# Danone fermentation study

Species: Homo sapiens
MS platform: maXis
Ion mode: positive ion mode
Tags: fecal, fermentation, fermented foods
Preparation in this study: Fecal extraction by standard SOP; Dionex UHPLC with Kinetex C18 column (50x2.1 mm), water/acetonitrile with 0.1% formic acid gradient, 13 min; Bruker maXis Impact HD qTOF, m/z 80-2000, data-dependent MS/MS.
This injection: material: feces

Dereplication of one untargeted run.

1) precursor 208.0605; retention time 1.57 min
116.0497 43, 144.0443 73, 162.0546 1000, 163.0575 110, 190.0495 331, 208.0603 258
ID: Fragments: 190.0495 C10H8NO3+, 162.0546 C9H8NO2+, 144.0443 C9H6NO+, 116.0497 C8H6N+. C10H10NO4+; most likely C10H9NO4 as [M+H]+. No structure assigned.
Candidates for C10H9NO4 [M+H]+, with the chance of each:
- 8% 2-(6-hydroxy-2-oxo-1,3-dihydroindol-3-yl)acetic acid, O=C(O)CC1C(=O)Nc2cc(O)ccc21
- 7% 2-(7-hydroxy-2-oxo-1,3-dihydroindol-3-yl)acetic acid, O=C(O)CC1C(=O)Nc2c(O)cccc21
- 5% 2-(5-hydroxy-2-oxo-1,3-dihydroindol-3-yl)acetic acid, O=C(O)CC1C(=O)Nc2ccc(O)cc21 (in silico)
- 80% something else

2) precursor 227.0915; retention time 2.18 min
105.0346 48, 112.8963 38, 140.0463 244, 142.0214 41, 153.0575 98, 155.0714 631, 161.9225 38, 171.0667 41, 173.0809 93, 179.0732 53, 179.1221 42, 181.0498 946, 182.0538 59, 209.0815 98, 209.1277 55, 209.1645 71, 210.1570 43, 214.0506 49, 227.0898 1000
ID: Fragment formulas: 209.0815 C11H13O4+, 181.0498 C9H9O4+. C11H15O5+; most likely C11H14O5 as [M+H]+. No structure assigned. Likely class: Organooxygen compounds.
Candidates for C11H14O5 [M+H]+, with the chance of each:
- 32% COc1cc(C(=O)CCO)cc(OC)c1O
- 15% 3-hydroxy-1-(2-hydroxy-4,5-dimethoxyphenyl)propan-1-one, COc1cc(O)c(C(=O)CCO)cc1OC
- 6% 3-hydroxy-1-(3-hydroxy-4,5-dimethoxyphenyl)propan-1-one, COc1cc(C(=O)CCO)cc(O)c1OC
- 3% 3-hydroxy-1-(2-hydroxy-4,6-dimethoxyphenyl)propan-1-one, COc1cc(O)c(C(=O)CCO)c(OC)c1
- 44% something else

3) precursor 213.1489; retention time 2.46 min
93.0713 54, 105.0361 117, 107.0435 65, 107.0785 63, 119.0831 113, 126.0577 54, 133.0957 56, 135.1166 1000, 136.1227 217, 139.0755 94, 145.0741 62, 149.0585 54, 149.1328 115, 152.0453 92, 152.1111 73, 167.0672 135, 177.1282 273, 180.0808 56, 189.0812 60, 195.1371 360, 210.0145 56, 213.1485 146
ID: Fragments: 195.1371 C12H19O2+, 149.1328 C11H17+, 139.0755 C8H11O2+, 135.1166 C10H15+. Composition C12H21O3+; not identified further.
Candidates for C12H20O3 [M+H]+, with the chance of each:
- 22% Dihydrojasmonic Acid, CCCCCC1C(=O)CCC1CC(=O)O
- 5% cucurbic acid, CCC=CCC1C(O)CCC1CC(=O)O
- 73% something else

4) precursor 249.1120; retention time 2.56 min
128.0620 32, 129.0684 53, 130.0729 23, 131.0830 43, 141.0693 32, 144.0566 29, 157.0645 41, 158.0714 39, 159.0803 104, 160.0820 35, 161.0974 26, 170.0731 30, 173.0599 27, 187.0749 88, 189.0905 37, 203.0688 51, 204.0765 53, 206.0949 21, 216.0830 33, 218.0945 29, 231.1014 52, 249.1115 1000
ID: Fragments: 231.1014 C14H15O3+, 187.0749 C12H11O2+, 159.0803 C11H11O+. Composition C14H17O4+; not identified further.

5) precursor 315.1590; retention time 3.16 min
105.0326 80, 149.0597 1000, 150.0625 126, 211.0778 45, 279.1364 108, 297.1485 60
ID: Fragment formulas: 279.1364 C19H19O2+, 149.0597 C9H9O2+, 105.0326 C7H5O+. C19H23O4+; most likely C19H22O4 as [M+H]+. No structure assigned.

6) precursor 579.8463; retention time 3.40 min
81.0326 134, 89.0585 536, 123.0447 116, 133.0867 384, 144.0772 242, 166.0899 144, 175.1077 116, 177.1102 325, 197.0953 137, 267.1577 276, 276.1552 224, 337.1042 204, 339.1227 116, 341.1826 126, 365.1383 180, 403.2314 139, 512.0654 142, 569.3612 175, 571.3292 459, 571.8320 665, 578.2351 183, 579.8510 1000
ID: Unknown.

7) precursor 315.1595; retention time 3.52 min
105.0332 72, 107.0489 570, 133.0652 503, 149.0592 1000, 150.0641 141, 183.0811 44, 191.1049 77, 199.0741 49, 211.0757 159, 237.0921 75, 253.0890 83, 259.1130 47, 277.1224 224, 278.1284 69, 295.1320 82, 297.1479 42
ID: Fragments: 211.0757 C14H11O2+, 149.0592 C9H9O2+, 133.0652 C9H9O+, 107.0489 C7H7O+. Composition C19H23O4+; not identified further.

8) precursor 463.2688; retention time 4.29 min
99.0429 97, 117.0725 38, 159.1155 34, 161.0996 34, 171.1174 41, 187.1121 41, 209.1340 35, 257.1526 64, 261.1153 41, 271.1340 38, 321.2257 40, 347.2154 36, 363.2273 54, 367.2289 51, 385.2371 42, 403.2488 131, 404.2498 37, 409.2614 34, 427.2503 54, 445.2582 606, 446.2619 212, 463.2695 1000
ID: Peaks explained: 445.2582 C26H37O6+, 403.2488 C24H35O5+, 385.2371 C24H33O4+, 257.1526 C17H21O2+, 187.1121 C13H15O+, 171.1174 C13H15+. Composition C26H39O7+; not identified further.

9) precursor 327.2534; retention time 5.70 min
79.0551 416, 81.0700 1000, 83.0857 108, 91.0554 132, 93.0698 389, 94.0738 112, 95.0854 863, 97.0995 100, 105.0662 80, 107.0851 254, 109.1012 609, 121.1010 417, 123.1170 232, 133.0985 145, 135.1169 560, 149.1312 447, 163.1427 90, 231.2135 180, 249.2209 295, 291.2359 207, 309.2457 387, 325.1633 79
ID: Assigned ions: 109.1012 C8H13+, 95.0854 C7H11+, 81.0700 C6H9+. C19H35O4+; most likely C19H34O4 as [M+H]+. No structure assigned. Likely class: Fatty Acyls.
Candidates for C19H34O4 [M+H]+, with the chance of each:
- 30% Avocadyne Acetate, C#CCCCCCCCCCCCC(O)CC(O)COC(C)=O
- 5% 1,2-dihydroxyheptadec-16-yn-4-yl acetate, C#CCCCCCCCCCCCC(CC(O)CO)OC(C)=O
- 65% something else

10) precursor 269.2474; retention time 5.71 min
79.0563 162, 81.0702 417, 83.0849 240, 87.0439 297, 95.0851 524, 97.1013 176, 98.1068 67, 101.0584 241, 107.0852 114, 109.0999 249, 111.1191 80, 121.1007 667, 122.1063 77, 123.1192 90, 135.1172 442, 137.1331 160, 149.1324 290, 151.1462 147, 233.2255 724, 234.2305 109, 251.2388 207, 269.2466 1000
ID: Fragment formulas: 233.2255 C17H29+, 121.1007 C9H13+. Composition C17H33O2+; not identified further.

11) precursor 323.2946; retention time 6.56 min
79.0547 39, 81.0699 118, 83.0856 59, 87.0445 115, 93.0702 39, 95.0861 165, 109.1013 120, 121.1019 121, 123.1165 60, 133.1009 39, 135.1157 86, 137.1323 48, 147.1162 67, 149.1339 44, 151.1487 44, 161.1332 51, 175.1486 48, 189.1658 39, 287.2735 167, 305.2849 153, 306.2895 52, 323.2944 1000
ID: Fragments: 287.2735 C21H35+, 121.1019 C9H13+, 95.0861 C7H11+. Composition C21H39O2+; not identified further.

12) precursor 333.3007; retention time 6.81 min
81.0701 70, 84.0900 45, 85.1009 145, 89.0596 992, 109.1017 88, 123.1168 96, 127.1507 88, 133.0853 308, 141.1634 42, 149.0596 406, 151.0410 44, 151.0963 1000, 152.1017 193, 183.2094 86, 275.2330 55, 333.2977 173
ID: Assigned ions: 151.0963 C6H15O4+, 85.1009 C6H13+. Composition C19H41O4+; not identified further. Likely class: Organooxygen compounds.

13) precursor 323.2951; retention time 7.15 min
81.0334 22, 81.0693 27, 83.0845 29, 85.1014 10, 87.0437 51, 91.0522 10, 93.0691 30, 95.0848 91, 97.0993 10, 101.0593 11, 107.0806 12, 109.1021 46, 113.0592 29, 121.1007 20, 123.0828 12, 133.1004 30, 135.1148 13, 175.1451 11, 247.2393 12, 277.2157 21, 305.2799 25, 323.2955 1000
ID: Main product ions: 133.1004 C10H13+, 113.0592 C6H9O2+, 95.0848 C7H11+, 93.0691 C7H9+, 87.0437 C4H7O2+, 83.0845 C6H11+. Composition C21H39O2+; not identified further.

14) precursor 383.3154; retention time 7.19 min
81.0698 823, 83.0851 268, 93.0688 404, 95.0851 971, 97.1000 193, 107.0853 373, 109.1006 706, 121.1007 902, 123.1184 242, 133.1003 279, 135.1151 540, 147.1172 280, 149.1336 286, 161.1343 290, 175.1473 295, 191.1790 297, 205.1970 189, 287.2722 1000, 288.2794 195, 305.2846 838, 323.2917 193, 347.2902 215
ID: Main product ions: 305.2846 C21H37O+, 287.2722 C21H35+, 121.1007 C9H13+, 95.0851 C7H11+. C23H43O4+; most likely C23H42O4 as [M+H]+. No structure assigned. Likely class: Fatty Acyls.
Candidates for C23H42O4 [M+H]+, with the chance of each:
- 37% 2,4-dihydroxyhenicosa-12,15-dienyl acetate, CCCCCC=CCC=CCCCCCCCC(O)CC(O)COC(C)=O
- 63% something else

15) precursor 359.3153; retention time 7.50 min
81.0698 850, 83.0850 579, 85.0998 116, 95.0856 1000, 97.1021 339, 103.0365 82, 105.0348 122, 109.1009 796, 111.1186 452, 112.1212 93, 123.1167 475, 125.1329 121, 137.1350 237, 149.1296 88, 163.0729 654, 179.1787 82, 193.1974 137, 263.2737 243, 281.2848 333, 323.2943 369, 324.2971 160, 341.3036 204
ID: Assigned ions: 323.2943 C21H39O2+, 123.1167 C9H15+, 109.1009 C8H13+, 95.0856 C7H11+, 83.0850 C6H11+, 81.0698 C6H9+. Composition C21H43O4+; not identified further.

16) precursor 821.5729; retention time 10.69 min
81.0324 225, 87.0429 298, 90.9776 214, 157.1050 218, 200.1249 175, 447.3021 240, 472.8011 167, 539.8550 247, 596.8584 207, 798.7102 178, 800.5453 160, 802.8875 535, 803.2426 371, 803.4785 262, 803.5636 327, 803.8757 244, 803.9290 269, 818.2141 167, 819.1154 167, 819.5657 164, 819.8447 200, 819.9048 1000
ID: No confident match or formula.

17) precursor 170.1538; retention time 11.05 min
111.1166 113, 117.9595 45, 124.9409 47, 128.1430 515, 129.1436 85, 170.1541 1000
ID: Fragments: 128.1430 C8H18N+, 111.1166 C8H15+. C10H20NO+; most likely C10H19NO as [M+H]+. No structure assigned.
Candidates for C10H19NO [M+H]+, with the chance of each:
- 11% N-oct-7-enylacetamide, C=CCCCCCCNC(C)=O
- 89% something else
